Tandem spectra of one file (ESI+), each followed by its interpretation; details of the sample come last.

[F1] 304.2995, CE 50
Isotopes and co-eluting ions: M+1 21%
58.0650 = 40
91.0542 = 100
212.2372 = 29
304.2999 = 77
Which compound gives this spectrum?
[M]+ of C21H38N: Benzododecinium, CCCCCCCCCCCC[N+](C)(C)Cc1ccccc1, or an isomer much like it. Class: Benzene and substituted derivatives. Estimated probability 0.97. Retention time: 7.4 min.
Structure candidates for C21H38N [M]+, most likely first: Benzododecinium, CCCCCCCCCCCC[N+](C)(C)Cc1ccccc1, p=0.97; something else, p=0.03
Annotated peaks: 304.2999 precursor; 212.2372 C14H30N+ loss of C7H8; 91.0542 C7H7+; 58.0650 C3H8N+

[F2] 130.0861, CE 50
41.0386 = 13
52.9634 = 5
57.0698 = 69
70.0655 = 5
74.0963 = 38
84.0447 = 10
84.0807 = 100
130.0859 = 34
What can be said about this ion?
Likely formula C6H11NO2 ([M+H]+, ion C6H12NO2+). Class: Carboxylic acids and derivatives. Estimated probability 0.97. Retention time: 7.4 min.
Annotated peaks: 130.0859 precursor; 84.0807 C5H10N+ loss of CH2O2; 84.0447 C4H6NO+ loss of C2H6O; 74.0963 C4H12N+ loss of C2O2; 70.0655 C4H8N+ loss of C2H4O2; 57.0698 C4H9+ loss of C2H3NO2; 41.0386 C3H5+ loss of C3H7NO2

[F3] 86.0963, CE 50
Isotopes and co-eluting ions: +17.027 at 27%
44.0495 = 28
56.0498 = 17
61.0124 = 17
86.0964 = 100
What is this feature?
The ion is C5H12N+. May be an in-source fragment. Estimated probability 0.98. Retention time: 7.4 min.
Annotated peaks: 86.0964 precursor; 56.0498 C3H6N+ loss of C2H6; 44.0495 C2H6N+ loss of C3H6

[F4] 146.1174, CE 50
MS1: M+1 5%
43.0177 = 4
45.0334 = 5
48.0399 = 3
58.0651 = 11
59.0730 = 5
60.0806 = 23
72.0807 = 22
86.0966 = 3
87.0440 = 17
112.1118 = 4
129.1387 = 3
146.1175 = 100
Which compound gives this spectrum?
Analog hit: Valine betaine | CC(C)C(C(=O)[O-])[N+](C)(C)C | [M+H]+ | delta -14.0157 | -CH2. So [M+H]+ of C7H15NO2. Reads as one CH2 fewer (demethylated form or lower homolog). The link is tentative. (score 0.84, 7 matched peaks). Retention time: 7.3 min.
Annotated peaks: 146.1175 precursor; 87.0440 C4H7O2+ loss of C3H9N; 86.0966 C5H12N+ loss of C2H4O2; 72.0807 C4H10N+ loss of C3H6O2; 60.0806 C3H10N+ loss of C4H6O2; 58.0651 C3H8N+ loss of C4H8O2; 45.0334 C2H5O+; 43.0177 C2H3O+

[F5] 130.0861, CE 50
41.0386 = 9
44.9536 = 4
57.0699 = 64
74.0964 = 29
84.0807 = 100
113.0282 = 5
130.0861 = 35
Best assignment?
Likely formula C6H11NO2 ([M+H]+, ion C6H12NO2+). Estimated probability 0.96. Retention time: 7.3 min.
Structure candidates for C6H11NO2 [M+H]+, most likely first: Pipecolic acid, O=C(O)C1CCCCN1, p=0.21; 2-imino-4-methylpentanoic acid, CC(C)CC(=N)C(=O)O, p=0.03; something else, p=0.76
Annotated peaks: 130.0861 precursor; 84.0807 C5H10N+ loss of CH2O2; 74.0964 C4H12N+ loss of C2O2; 57.0699 C4H9+ loss of C2H3NO2; 41.0386 C3H5+ loss of C3H7NO2

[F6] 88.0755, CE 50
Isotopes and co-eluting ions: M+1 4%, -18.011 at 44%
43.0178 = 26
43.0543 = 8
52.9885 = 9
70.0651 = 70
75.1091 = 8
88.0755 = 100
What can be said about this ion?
The ion is C4H10NO+. Estimated probability 1.00. Retention time: 7.3 min.
Annotated peaks: 88.0755 precursor; 70.0651 C4H8N+ loss of H2O; 43.0543 C3H7+ loss of CH3NO; 43.0178 C2H3O+ loss of C2H7N

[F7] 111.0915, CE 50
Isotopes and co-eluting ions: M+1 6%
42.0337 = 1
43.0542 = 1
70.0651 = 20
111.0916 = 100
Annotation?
The ion is C6H11N2+. Estimated probability 0.99. Retention time: 7.3 min.
Annotated peaks: 111.0916 precursor; 70.0651 C4H8N+ loss of C2H3N

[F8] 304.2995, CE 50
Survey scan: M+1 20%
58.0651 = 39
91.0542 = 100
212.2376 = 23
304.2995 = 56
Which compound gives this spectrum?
The ion is C21H38N+. Class: Benzene and substituted derivatives. Estimated probability 1.00. Retention time: 7.3 min.
Annotated peaks: 304.2995 precursor; 212.2376 C14H30N+ loss of C7H8; 91.0542 C7H7+; 58.0651 C3H8N+

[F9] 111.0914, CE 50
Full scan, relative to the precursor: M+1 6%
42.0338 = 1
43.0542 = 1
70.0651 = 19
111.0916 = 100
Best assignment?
The ion is C6H11N2+. Estimated probability 0.99. Retention time: 7.3 min.
Annotated peaks: 111.0916 precursor; 70.0651 C4H8N+ loss of C2H3N; 43.0542 C3H7+ loss of C3H4N2; 42.0338 C2H4N+ loss of C4H7N

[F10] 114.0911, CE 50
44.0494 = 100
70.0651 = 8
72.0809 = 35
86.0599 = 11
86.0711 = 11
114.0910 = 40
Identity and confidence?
The ion is C6H12NO+. Estimated probability 0.97. Retention time: 7.3 min.
Annotated peaks: 114.0910 precursor; 86.0599 C4H8NO+ loss of C2H4; 72.0809 C4H10N+ loss of C2H2O; 70.0651 C4H8N+ loss of C2H4O; 44.0494 C2H6N+ loss of C4H6O

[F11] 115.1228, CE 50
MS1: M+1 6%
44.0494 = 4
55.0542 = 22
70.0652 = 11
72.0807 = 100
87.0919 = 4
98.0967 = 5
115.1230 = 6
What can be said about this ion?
Likely formula C6H14N2 ([M+H]+, ion C6H15N2+). Estimated probability 0.74. Retention time: 7.4 min.
Structure candidates for C6H14N2 [M+H]+, most likely first: 2,4,5-trimethylimidazolidine, CC1NC(C)C(C)N1, p=0.05; 2-methyl-1,3-diazepane, CC1NCCCCN1, p=0.04; N'-ethenylbutane-1,4-diamine, C=CNCCCCN, p=0.04; 2-(aziridin-1-yl)-2-methylpropan-1-amine, CC(C)(CN)N1CC1, p=0.03; something else, p=0.84
Annotated peaks: 115.1230 precursor; 98.0967 C6H12N+ loss of NH3; 72.0807 C4H10N+ loss of C2H5N; 70.0652 C4H8N+ loss of C2H7N; 55.0542 C4H7+ loss of C2H8N2

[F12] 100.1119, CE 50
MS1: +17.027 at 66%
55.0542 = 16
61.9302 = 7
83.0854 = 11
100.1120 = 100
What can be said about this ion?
The ion is C6H14N+. Estimated probability 1.00. Retention time: 7.3 min.
Annotated peaks: 100.1120 precursor; 83.0854 C6H11+ loss of NH3; 55.0542 C4H7+ loss of C2H7N

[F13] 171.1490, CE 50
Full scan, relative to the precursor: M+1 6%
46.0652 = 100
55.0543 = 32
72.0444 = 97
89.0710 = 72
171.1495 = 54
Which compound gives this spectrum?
C9H18N2O, seen as [M+H]+; assigned to 3-Cyclohexyl-1,1-dimethylurea, CN(C)C(=O)NC1CCCCC1. Class: Organic carbonic acids and derivatives. Estimated probability 0.92. Retention time: 7.4 min.
Structure candidates for C9H18N2O [M+H]+, most likely first: 3-Cyclohexyl-1,1-dimethylurea, CN(C)C(=O)NC1CCCCC1, p=0.92; something else, p=0.08
Annotated peaks: 171.1495 precursor; 89.0710 C3H9N2O+ loss of C6H10; 72.0444 C3H6NO+ loss of C6H13N; 55.0543 C4H7+; 46.0652 C2H8N+

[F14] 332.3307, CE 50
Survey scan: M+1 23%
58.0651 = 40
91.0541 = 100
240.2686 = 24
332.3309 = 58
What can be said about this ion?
[M]+ of C23H42N: Benzyl-dimethyl-tetradecylammonium, CCCCCCCCCCCCCC[N+](C)(C)Cc1ccccc1, or an isomer much like it. Class: Benzene and substituted derivatives. Estimated probability 0.97. Retention time: 7.3 min.
Structure candidates for C23H42N [M]+, most likely first: Benzyl-dimethyl-tetradecylammonium, CCCCCCCCCCCCCC[N+](C)(C)Cc1ccccc1, p=0.97; something else, p=0.03
Annotated peaks: 332.3309 precursor; 240.2686 C16H34N+ loss of C7H8; 91.0541 C7H7+; 58.0651 C3H8N+

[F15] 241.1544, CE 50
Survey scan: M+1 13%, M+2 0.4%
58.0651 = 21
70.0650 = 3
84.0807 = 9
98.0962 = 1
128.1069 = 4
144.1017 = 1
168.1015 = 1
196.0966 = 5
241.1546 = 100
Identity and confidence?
The ion is C12H21N2O3+. Class: Carboxylic acids and derivatives. Estimated probability 1.00. Retention time: 7.3 min.
Structure candidates, most likely first: N,N-dimethyl-prolyl-proline, C[N+]1(C)CCCC1C(=O)N1CCCC1C(=O)O as [M]+, p=0.30; CN(C)CCC=CC(=O)N1CCCC1C(=O)O as [M+H]+ (in silico), p=0.03; something else, p=0.67
Annotated peaks: 241.1546 precursor; 196.0966 C10H14NO3+ loss of C2H7N; 168.1015 C9H14NO2+ loss of C3H7NO; 144.1017 C7H14NO2+ loss of C5H7NO; 128.1069 C7H14NO+; 98.0962 C6H12N+; 84.0807 C5H10N+; 70.0650 C4H8N+; 58.0651 C3H8N+

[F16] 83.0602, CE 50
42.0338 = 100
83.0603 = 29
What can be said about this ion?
The ion is C4H7N2+. Estimated probability 1.00. Retention time: 7.3 min.
Annotated peaks: 83.0603 precursor; 42.0338 C2H4N+ loss of C2H3N

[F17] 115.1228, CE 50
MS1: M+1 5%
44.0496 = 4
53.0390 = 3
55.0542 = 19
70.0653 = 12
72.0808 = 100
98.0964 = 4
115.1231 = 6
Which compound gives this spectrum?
Likely formula C6H14N2 ([M+H]+, ion C6H15N2+). Estimated probability 0.74. Retention time: 7.3 min.
Structure candidates for C6H14N2 [M+H]+, most likely first: 2,4,5-trimethylimidazolidine, CC1NC(C)C(C)N1, p=0.05; 2-methyl-1,3-diazepane, CC1NCCCCN1, p=0.04; N'-ethenylbutane-1,4-diamine, C=CNCCCCN, p=0.04; 2-(aziridin-1-yl)-2-methylpropan-1-amine, CC(C)(CN)N1CC1, p=0.03; something else, p=0.84
Annotated peaks: 115.1231 precursor; 98.0964 C6H12N+ loss of NH3; 72.0808 C4H10N+ loss of C2H5N; 70.0653 C4H8N+ loss of C2H7N; 55.0542 C4H7+ loss of C2H8N2

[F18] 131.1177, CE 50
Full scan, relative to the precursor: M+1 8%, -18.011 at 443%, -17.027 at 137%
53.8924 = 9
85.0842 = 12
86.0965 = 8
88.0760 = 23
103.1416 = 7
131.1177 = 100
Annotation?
The ion is C6H15N2O+. Estimated probability 0.92. Retention time: 7.4 min.
Structure candidates for C6H14N2O [M+H]+, most likely first: isoleucinamide, CCC(C)C(N)C(N)=O, p=0.08; CC(C)CC(N)C(N)=O, p=0.03; 1-[(E)-2-methylpropylideneamino]oxyethanamine, CC(C)C=NOC(C)N, p=0.03; something else, p=0.86
Annotated peaks: 131.1177 precursor; 88.0760 C4H10NO+ loss of C2H5N; 86.0965 C5H12N+ loss of CH3NO

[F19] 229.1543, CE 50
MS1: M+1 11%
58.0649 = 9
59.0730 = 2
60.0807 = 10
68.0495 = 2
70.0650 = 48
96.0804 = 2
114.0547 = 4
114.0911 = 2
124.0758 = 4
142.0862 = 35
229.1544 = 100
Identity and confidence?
The ion is C11H21N2O3+. Class: Carboxylic acids and derivatives. Estimated probability 0.99. Retention time: 7.3 min.
Structure candidates for C11H20N2O3 [M]+, most likely first: Tmap, CC(C(=O)N1CCCC1C(=O)[O-])[N+](C)(C)C, p=0.30; something else, p=0.70
Annotated peaks: 229.1544 precursor; 142.0862 C7H12NO2+ loss of C4H9NO; 124.0758 C7H10NO+; 114.0547 C5H8NO2+; 70.0650 C4H8N+; 60.0807 C3H10N+; 58.0649 C3H8N+

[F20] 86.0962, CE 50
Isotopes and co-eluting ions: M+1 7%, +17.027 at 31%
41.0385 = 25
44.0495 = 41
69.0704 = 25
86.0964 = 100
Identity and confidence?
The ion is C5H12N+. May be an in-source fragment. Estimated probability 1.00. Retention time: 7.3 min.
Annotated peaks: 86.0964 precursor; 69.0704 C5H9+ loss of NH3; 44.0495 C2H6N+ loss of C3H6; 41.0385 C3H5+ loss of C2H7N

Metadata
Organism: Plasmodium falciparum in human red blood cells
Acquired on: Thermo Orbitrap Exploris 240
Sample: strain: PfD7-GFP; treatment: vehicle (DMSO); time: 8 h; health: infected; material: red blood cells; chromatography: HILIC; Atlantis Premier BEH Z-HILIC (100 x 2.1mm, 1.7um)
Data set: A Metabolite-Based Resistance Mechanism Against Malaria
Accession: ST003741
